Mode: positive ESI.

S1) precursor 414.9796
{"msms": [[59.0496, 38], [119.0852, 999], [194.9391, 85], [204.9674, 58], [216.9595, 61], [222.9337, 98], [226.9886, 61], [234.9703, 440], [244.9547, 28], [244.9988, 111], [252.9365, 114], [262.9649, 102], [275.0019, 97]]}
No confident match or formula. Eluted at 1026 s.

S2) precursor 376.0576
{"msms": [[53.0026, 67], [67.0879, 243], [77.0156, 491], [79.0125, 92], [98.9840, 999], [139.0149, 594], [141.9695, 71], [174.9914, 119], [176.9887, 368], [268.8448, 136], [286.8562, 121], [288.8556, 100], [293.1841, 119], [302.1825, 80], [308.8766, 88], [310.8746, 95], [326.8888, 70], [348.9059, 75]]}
No confident match or formula. Eluted at 1027 s.

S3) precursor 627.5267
{"msms": [[70.0654, 176, "C4H8N+"], [115.0863, 999, "C5H11N2O+"], [116.0703, 80, "C5H10NO2+"], [133.0964, 20], [333.2880, 78], [351.2995, 201, "C21H39N2O2+"], [352.2837, 122, "C21H38NO3+"], [369.3084, 64]]}
Ion C36H71N2O6+, likely [M+H]+ of C36H70N2O6; structure open. Likely class: Carboxylic acids and derivatives. Confidence 0.92. Eluted at 1035 s.

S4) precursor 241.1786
{"msms": [[57.0704, 535, "C4H9+"], [71.0496, 187, "C4H7O+"], [85.0650, 878, "C5H9O+"], [93.0700, 82, "C7H9+"], [103.0755, 68, "C5H11O2+"], [109.1010, 85, "C8H13+"], [119.0852, 99, "C9H11+"], [121.1011, 403, "C9H13+"], [123.0801, 93, "C8H11O+"], [123.1161, 58, "C9H15+"], [137.0957, 95, "C9H13O+"], [151.1111, 76, "C10H15O+"], [153.1265, 59, "C10H17O+"], [163.1476, 69, "C12H19+"], [177.1630, 214, "C13H21+"], [205.1581, 302, "C14H21O+"], [212.9301, 68], [223.1686, 999, "C14H23O2+"]]}
Ion formula C14H25O3+; adduct and structure open. Confidence 1.00. Eluted at 1042 s.

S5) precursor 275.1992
{"msms": [[71.0494, 179, "C4H7O+"], [109.0641, 150, "C7H9O+"], [119.0854, 234, "C9H11+"], [121.1009, 271, "C9H13+"], [131.0852, 176, "C10H11+"], [133.1008, 163, "C10H13+"], [135.0796, 410, "C9H11O+"], [145.1007, 275, "C11H13+"], [157.1009, 262, "C12H13+"], [159.1161, 324, "C12H15+"], [173.1317, 999, "C13H17+"], [174.1397, 107, "C13H18+•"], [175.1113, 185, "C12H15O+"], [183.1163, 263], [199.1475, 439, "C15H19+"], [251.9146, 283], [257.1894, 191, "C18H25O+"], [275.2007, 232, "C18H27O2+ (precursor)"]]}
Ion formula C18H27O2+; adduct and structure open. Likely class: Prenol lipids. Confidence 1.00. Eluted at 1042 s.

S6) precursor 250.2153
{"msms": [[67.8970, 27], [83.0856, 48, "C6H11+"], [98.9840, 185], [107.0852, 83, "C8H11+"], [121.1013, 29], [124.0744, 31], [124.1117, 43, "C8H14N+"], [135.1163, 265, "C10H15+"], [138.0906, 218, "C8H12NO+"], [152.1424, 46, "C10H18N+"], [191.1786, 250, "C14H23+"], [208.2051, 999, "C14H26N+"], [209.1890, 34], [214.8394, 23], [222.9599, 28], [226.9268, 266], [226.9475, 30], [250.2151, 456, "C16H28NO+ (precursor)"]]}
Ion formula C16H28NO+; adduct and structure open. Confidence 0.99. Eluted at 1043 s.

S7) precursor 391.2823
{"msms": [[57.0703, 103], [71.0859, 80], [109.1012, 25, "C8H13+"], [145.1007, 210, "C11H13+"], [147.1166, 32, "C11H15+"], [149.0226, 360, "C8H5O3+"], [149.1318, 89, "C11H17+"], [199.1481, 34, "C15H19+"], [201.1628, 24, "C15H21+"], [213.1632, 28, "C16H21+"], [215.1786, 83, "C16H23+"], [245.1525, 31, "C16H21O2+"], [309.2560, 999, "C23H33+"], [319.2415, 32, "C24H31+"], [327.2673, 28, "C23H35O+"], [337.2515, 232, "C24H33O+"], [355.2614, 498, "C24H35O2+"], [373.2719, 84, "C24H37O3+"]]}
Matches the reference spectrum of 12-Ketolithocholic acid. Formula C24H38O4, ion [M+H]+, structure CC12C(=O)CC3C(CCC4CC(O)CCC43C)C1CCC2C(C)CCC(=O)O. Belongs to Lipids and lipid-like molecules > Steroids and steroid derivatives. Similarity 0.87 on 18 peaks. Eluted at 1045 s.

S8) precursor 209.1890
{"msms": [[57.0704, 66, "C4H9+"], [69.0702, 60, "C5H9+"], [81.0700, 40, "C6H9+"], [83.0857, 112, "C6H11+"], [85.0649, 42, "C5H9O+"], [85.1013, 86, "C6H13+"], [95.0855, 214, "C7H11+"], [107.0854, 77, "C8H11+"], [109.1010, 98, "C8H13+"], [111.0803, 52, "C7H11O+"], [121.1006, 92, "C9H13+"], [125.0957, 188, "C8H13O+"], [135.1162, 179, "C10H15+"], [149.1309, 49], [153.1267, 431, "C10H17O+"], [167.1423, 72, "C11H19O+"], [191.1785, 119, "C14H23+"], [209.1889, 999, "C14H25O+ (precursor)"]]}
Ion formula C14H25O+; adduct and structure open. Confidence 1.00. Eluted at 1046 s.
Possible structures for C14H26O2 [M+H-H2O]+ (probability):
  2,4,7,9-Tetramethyl-5-decyne-4,7-diol, CC(C)CC(C)(O)C#CC(C)(O)CC(C)C, p=0.30
  something else, p=0.70

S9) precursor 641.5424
{"msms": [[67.8962, 51], [67.8996, 34], [84.0810, 573, "C5H10N+"], [101.1068, 34], [129.1018, 999, "C6H13N2O+"], [130.0853, 254, "C6H12NO2+"], [147.1118, 223, "C6H15N2O2+"], [173.0916, 34], [237.2208, 52, "C16H29O+"], [252.9733, 31], [347.3027, 54], [365.3138, 122], [366.2984, 40, "C22H40NO3+"], [383.3252, 682, "C22H43N2O3+"], [401.3368, 72, "C22H45N2O4+"], [423.4834, 30], [466.7794, 32], [641.5406, 54, "C37H73N2O6+ (precursor)"]]}
Ion C37H73N2O6+, likely [M+H]+ of C37H72N2O6; structure open. Likely class: Carboxylic acids and derivatives. Confidence 0.96. Eluted at 1047 s.

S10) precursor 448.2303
{"msms": [[54.0072, 27], [59.9536, 23], [69.0339, 39], [71.9556, 31], [111.0440, 26], [133.0642, 999, "C9H9O+"], [151.0746, 111, "C9H11O2+"], [206.1175, 33], [275.9970, 48], [279.1217, 52, "C15H19O5+"], [318.3661, 36]]}
Ion C24H34NO7+, likely [M+NH4]+ of C24H30O7; structure open. Confidence 0.95. Eluted at 1053 s.

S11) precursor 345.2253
{"msms": [[67.8936, 58], [67.8972, 89], [83.0494, 77, "C5H7O+"], [83.0856, 102, "C6H11+"], [97.1010, 64, "C7H13+"], [101.0597, 657, "C5H9O2+"], [109.1005, 63, "C8H13+"], [111.0438, 999, "C6H7O2+"], [129.0539, 577, "C6H9O3+"], [147.0647, 115, "C6H11O4+"], [163.1474, 381, "C12H19+"], [181.1580, 381, "C12H21O+"], [199.1682, 79, "C12H23O2+"], [237.8865, 59]]}
Ion C18H33O6+, likely [M+H]+ of C18H32O6; structure open. Confidence 0.96. Eluted at 1054 s.
Possible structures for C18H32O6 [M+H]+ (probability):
  O=C(O)CCCCCCCCCCCOC(=O)CCCCC(=O)O (in silico), p=0.12
  something else, p=0.88

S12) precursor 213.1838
{"msms": [[57.0705, 198, "C4H9+"], [69.0702, 378, "C5H9+"], [71.0496, 181, "C4H7O+"], [81.0701, 691, "C6H9+"], [83.0856, 425, "C6H11+"], [85.0651, 166, "C5H9O+"], [95.0856, 845, "C7H11+"], [97.1013, 277, "C7H13+"], [107.0854, 207, "C8H11+"], [109.1011, 283, "C8H13+"], [121.1009, 488], [123.1164, 315, "C9H15+"], [135.1162, 328, "C10H15+"], [137.1320, 233, "C10H17+"], [149.1319, 202, "C11H17+"], [177.1629, 876, "C13H21+"], [195.1375, 177], [213.1833, 999, "C13H25O2+ (precursor)"]]}
Ion C13H25O2+, likely [M+H]+ of C13H24O2; structure open. Confidence 0.90. Eluted at 1055 s.

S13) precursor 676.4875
{"msms": [[57.0704, 97, "C4H9+"], [69.0703, 65, "C5H9+"], [71.0858, 63, "C5H11+"], [81.0700, 261, "C6H9+"], [83.0857, 189, "C6H11+"], [85.1013, 56, "C6H13+"], [95.0855, 197, "C7H11+"], [97.1010, 80, "C7H13+"], [109.1011, 60, "C8H13+"], [111.1170, 151, "C8H15+"], [123.1164, 197, "C9H15+"], [135.1161, 81, "C10H15+"], [137.1324, 55, "C10H17+"], [184.0717, 281, "C9H12O4+•"], [205.0752, 56], [237.2196, 151], [521.4533, 95], [535.4697, 999, "C34H63O4+"]]}
Ion formula C36H71NO8P+; adduct and structure open. Likely class: Glycerophospholipids. Confidence 1.00. Eluted at 1057 s.

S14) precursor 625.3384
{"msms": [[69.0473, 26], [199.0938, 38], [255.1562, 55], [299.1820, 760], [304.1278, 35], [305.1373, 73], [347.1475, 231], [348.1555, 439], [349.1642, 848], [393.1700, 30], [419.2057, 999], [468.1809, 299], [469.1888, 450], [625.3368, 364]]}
Unassigned. Eluted at 1059 s.

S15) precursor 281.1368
{"msms": [[57.0340, 114, "C3H5O+"], [61.0290, 76, "C2H5O2+"], [69.0339, 346, "C4H5O+"], [81.0337, 51, "C5H5O+"], [83.0491, 114, "C5H7O+"], [85.0285, 107, "C4H5O2+"], [87.0442, 20], [91.0391, 67, "C3H7O3+"], [99.0440, 44, "C5H7O2+"], [107.0854, 288, "C8H11+"], [111.0439, 119, "C6H7O2+"], [119.0853, 69, "C9H11+"], [129.0542, 88, "C6H9O3+"], [135.0799, 999, "C9H11O+"], [147.0645, 43, "C6H11O4+"]]}
Ion formula C15H21O5+; adduct and structure open. Confidence 1.00. Eluted at 1065 s.
Possible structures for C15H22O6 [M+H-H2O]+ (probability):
  Cc1ccc(C2OC(CO)C(O)C(C(O)CO)O2)cc1C, p=0.27
  Cc1ccc(C2OCC(O)C(C(O)C(O)CO)O2)cc1C, p=0.09
  Cc1ccc(C2OCC(O)C(C(O)C(O)CO)O2)c(C)c1, p=0.07
  something else, p=0.57

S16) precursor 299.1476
{"msms": [[55.0547, 30], [67.8957, 40], [69.0339, 744, "C4H5O+"], [83.0493, 230, "C5H7O+"], [85.0285, 167, "C4H5O2+"], [87.0440, 56, "C4H7O2+"], [99.0439, 46, "C5H7O2+"], [103.0387, 47, "C4H7O3+"], [107.0854, 268, "C8H11+"], [111.0439, 268, "C6H7O2+"], [129.0542, 446, "C6H9O3+"], [135.0799, 999, "C9H11O+"], [147.0644, 155, "C6H11O4+"], [165.0757, 48, "C6H13O5+"]]}
Ion C15H23O6+, likely [M+H]+ of C15H22O6; structure open. Confidence 0.98. Eluted at 1065 s.
Possible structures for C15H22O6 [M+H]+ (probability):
  Cc1ccc(C2OCC(O)C(C(O)C(O)CO)O2)cc1C, p=0.14
  Cc1ccc(C2OC(CO)C(O)C(C(O)CO)O2)cc1C, p=0.11
  Cc1ccc(C2OCC(O)C(C(O)C(O)CO)O2)c(C)c1, p=0.05
  something else, p=0.70

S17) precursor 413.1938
{"msms": [[55.0548, 21], [69.0338, 187, "C4H5O+"], [81.0337, 149, "C5H5O+"], [83.0495, 142, "C5H7O+"], [85.0285, 24], [91.9193, 22], [99.0441, 65, "C5H7O2+"], [107.0854, 29], [111.0438, 187, "C6H7O2+"], [119.0854, 75, "C9H11+"], [129.0541, 510, "C6H9O3+"], [133.0643, 999, "C9H9O+"], [135.0799, 108, "C9H11O+"], [151.0745, 75, "C9H11O2+"], [279.1219, 39]]}
Ion formula probably C24H29O6+. Confidence 0.66. Eluted at 1066 s.

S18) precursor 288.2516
{"msms": [[70.0654, 68, "C4H8N+"], [88.0758, 534, "C4H10NO+"], [106.0862, 999, "C4H12NO2+"], [169.0511, 38], [227.1994, 300, "C14H27O2+"], [288.2523, 92, "C16H34NO3+ (precursor)"]]}
Lauryl diethanolamide, C16H33NO3, [M+H]+, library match (level 2). SMILES C(=O)(CCCCCCCCCCC)N(CCO)CCO The spectrum does not place double bonds or branches. (Lipids and lipid-like molecules > Fatty Acyls). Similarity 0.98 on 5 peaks. Eluted at 1067 s.

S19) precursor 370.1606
{"msms": [[67.0546, 82, "C5H7+"], [109.1011, 249, "C8H13+"], [119.0852, 35], [155.1059, 174, "C9H15O2+"], [173.1164, 270, "C9H17O3+"], [180.1382, 20], [229.1425, 999, "C12H21O4+"]]}
Ion formula C14H29NO8P+; adduct and structure open. Likely class: Glycerophospholipids. Confidence 0.99. Eluted at 1068 s.

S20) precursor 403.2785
{"msms": [[60.0449, 111, "C2H6NO+"], [67.8996, 46], [67.9027, 25], [69.9827, 24], [106.0497, 316, "C3H8NO3+"], [109.1016, 30], [135.1165, 31], [145.0601, 999, "C5H9N2O3+"], [163.0708, 117, "C5H11N2O4+"], [164.0007, 24], [205.1943, 28], [223.2051, 116, "C15H27O+"], [252.2311, 262, "C16H30NO+"], [270.2417, 150, "C16H32NO2+"], [298.2368, 98, "C17H32NO3+"], [308.8906, 23], [367.2600, 50], [385.2695, 54, "C20H37N2O5+"]]}
Ion C20H39N2O6+, likely [M+H]+ of C20H38N2O6; structure open. Likely class: Carboxylic acids and derivatives. Confidence 0.98. Eluted at 1075 s.
Possible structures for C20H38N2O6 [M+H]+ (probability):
  CC(C)CCCCCCCCCC(O)CC(=O)NCC(=O)NC(CO)C(=O)O (in silico), p=0.12
  CCCCCCCCCCCCC(O)CC(=O)NCC(=O)NC(CO)C(=O)O (in silico), p=0.06
  something else, p=0.82

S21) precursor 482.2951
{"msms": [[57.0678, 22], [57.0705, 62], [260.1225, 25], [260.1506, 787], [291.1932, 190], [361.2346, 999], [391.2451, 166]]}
Unknown. Eluted at 1081 s.

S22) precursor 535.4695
{"msms": [[57.0704, 539, "C4H9+"], [67.0546, 448, "C5H7+"], [69.0703, 675, "C5H9+"], [71.0859, 476, "C5H11+"], [81.0701, 835, "C6H9+"], [83.0857, 639, "C6H11+"], [85.1013, 335, "C6H13+"], [93.0699, 133, "C7H9+"], [95.0855, 999, "C7H11+"], [97.1013, 385, "C7H13+"], [109.1009, 495, "C8H13+"], [111.1166, 437, "C8H15+"], [121.1010, 310, "C9H13+"], [123.1165, 298, "C9H15+"], [135.1164, 266, "C10H15+"], [137.1323, 267, "C10H17+"], [219.2099, 129, "C16H27+"], [535.4696, 282, "C34H63O4+ (precursor)"]]}
Ion formula C34H63O4+; adduct and structure open. Likely class: Glycerolipids. Confidence 1.00. Eluted at 1094 s.

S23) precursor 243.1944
{"msms": [[57.0704, 374, "C4H9+"], [69.0702, 164, "C5H9+"], [81.0700, 95, "C6H9+"], [83.0857, 89, "C6H11+"], [85.0649, 999, "C5H9O+"], [95.0856, 189, "C7H11+"], [97.1009, 168, "C7H13+"], [107.0854, 214, "C8H11+"], [109.1009, 188, "C8H13+"], [123.1164, 239, "C9H15+"], [133.1006, 70, "C10H13+"], [137.0952, 67], [148.0180, 60], [179.1792, 65, "C13H23+"], [189.1628, 217, "C14H21+"], [197.1890, 95, "C13H25O+"], [207.1756, 81], [243.1942, 79, "C14H27O3+ (precursor)"]]}
Ion formula C14H27O3+; adduct and structure open. Likely class: Fatty Acyls. Confidence 1.00. Eluted at 1095 s.

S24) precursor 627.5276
{"msms": [[70.0655, 151, "C4H8N+"], [115.0864, 999, "C5H11N2O+"], [116.0705, 81, "C5H10NO2+"], [133.0970, 47, "C5H13N2O2+"], [141.0650, 21], [159.0763, 53, "C6H11N2O3+"], [333.2886, 100, "C21H37N2O+"], [351.2982, 195], [352.2818, 132], [369.3106, 76, "C21H41N2O3+"]]}
Ion C36H71N2O6+, likely [M+H]+ of C36H70N2O6; structure open. Likely class: Carboxylic acids and derivatives. Confidence 0.92. Eluted at 1105 s.

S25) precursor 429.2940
{"msms": [[60.0450, 67, "C2H6NO+"], [67.0618, 28], [69.0702, 33], [83.0856, 39], [95.0856, 45, "C7H11+"], [106.0498, 340, "C3H8NO3+"], [109.1010, 34], [116.0340, 51, "C4H6NO3+"], [145.0601, 999, "C5H9N2O3+"], [163.0706, 96, "C5H11N2O4+"], [187.0702, 32], [249.2198, 77], [278.2466, 487, "C18H32NO+"], [296.2569, 351, "C18H34NO2+"], [324.2526, 52, "C19H34NO3+"], [393.2738, 90, "C22H37N2O4+"], [411.2845, 54, "C22H39N2O5+"]]}
Ion C22H41N2O6+, likely [M+H]+ of C22H40N2O6; structure open. Likely class: Carboxylic acids and derivatives. Confidence 0.96. Eluted at 1110 s.

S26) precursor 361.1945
{"msms": [[98.9844, 105], [106.0498, 283, "C3H8NO3+"], [116.0336, 63, "C4H6NO3+"], [135.1164, 124, "C10H15+"], [145.0602, 999, "C5H9N2O3+"], [163.1113, 116, "C11H15O+"], [181.1215, 76, "C11H17O2+"], [198.1477, 69, "C11H20NO2+"], [210.1484, 299, "C12H20NO2+"], [228.1589, 698, "C12H22NO3+"], [256.1542, 277, "C13H22NO4+"], [312.8171, 60], [325.1746, 146, "C16H25N2O5+"], [343.1847, 130, "C16H27N2O6+"]]}
Ion C16H29N2O7+, likely [M+H]+ of C16H28N2O7; structure open. Confidence 0.98. Eluted at 1114 s.
Possible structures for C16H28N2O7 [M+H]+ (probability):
  O=C(O)CCCCCCCCCC(=O)NCC(=O)NC(CO)C(=O)O (in silico), p=0.12
  something else, p=0.88

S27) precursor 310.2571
{"msms": [[57.0703, 82, "C4H9+"], [59.0497, 415, "C3H7O+"], [67.9038, 31], [75.0442, 22], [83.0854, 24], [87.0441, 90, "C4H7O2+"], [101.0595, 37], [101.0956, 28], [103.0753, 999, "C5H11O2+"], [119.0697, 33], [131.1060, 173, "C7H15O2+"], [149.0224, 30]]}
Ion C15H36NO5+, likely [M+NH4]+ of C15H32O5; structure open. Likely class: Organooxygen compounds. Confidence 0.96. Eluted at 1115 s.
Possible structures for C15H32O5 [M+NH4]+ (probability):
  CCCCOCCOCCOCOCCOCCCC (in silico), p=0.19
  something else, p=0.81

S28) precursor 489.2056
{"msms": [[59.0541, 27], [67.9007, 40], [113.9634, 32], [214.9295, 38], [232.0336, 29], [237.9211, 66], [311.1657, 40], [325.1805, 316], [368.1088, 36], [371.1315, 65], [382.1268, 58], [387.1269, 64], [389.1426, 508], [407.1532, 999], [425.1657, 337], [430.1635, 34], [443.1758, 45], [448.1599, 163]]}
No confident match or formula. Eluted at 1123 s.

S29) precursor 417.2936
{"msms": [[60.0449, 87, "C2H6NO+"], [100.0394, 25], [106.0498, 324, "C3H8NO3+"], [145.0602, 999, "C5H9N2O3+"], [163.0708, 119, "C5H11N2O4+"], [219.2100, 77, "C16H27+"], [237.2215, 115, "C16H29O+"], [266.2466, 262, "C17H32NO+"], [284.2566, 152], [312.2525, 70, "C18H34NO3+"], [381.2724, 77], [399.2832, 30]]}
Ion C21H41N2O6+, likely [M+H]+ of C21H40N2O6; structure open. Likely class: Carboxylic acids and derivatives. Confidence 0.96. Eluted at 1136 s.
Possible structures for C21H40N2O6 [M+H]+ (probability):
  CCCCCCCCCCCCCC(O)CC(=O)NCC(=O)NC(CO)C(=O)O (in silico), p=0.15
  CC(C)CCCCCCCCCCC(O)CC(=O)NCC(=O)NC(CO)C(=O)O (in silico), p=0.06
  something else, p=0.79

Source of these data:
Organism: Arcticibacterium luteifluviistationis
MS platform: Q Exactive Plus
Preparation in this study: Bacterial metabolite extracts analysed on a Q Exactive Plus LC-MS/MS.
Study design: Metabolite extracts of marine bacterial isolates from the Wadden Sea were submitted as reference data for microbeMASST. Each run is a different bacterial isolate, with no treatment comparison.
Material: bacterial metabolite extract
Setting: Wadden Sea isolate
Study: microbeMASST submission MPI Bremen
Tags: Bacteria, Metabolite extract
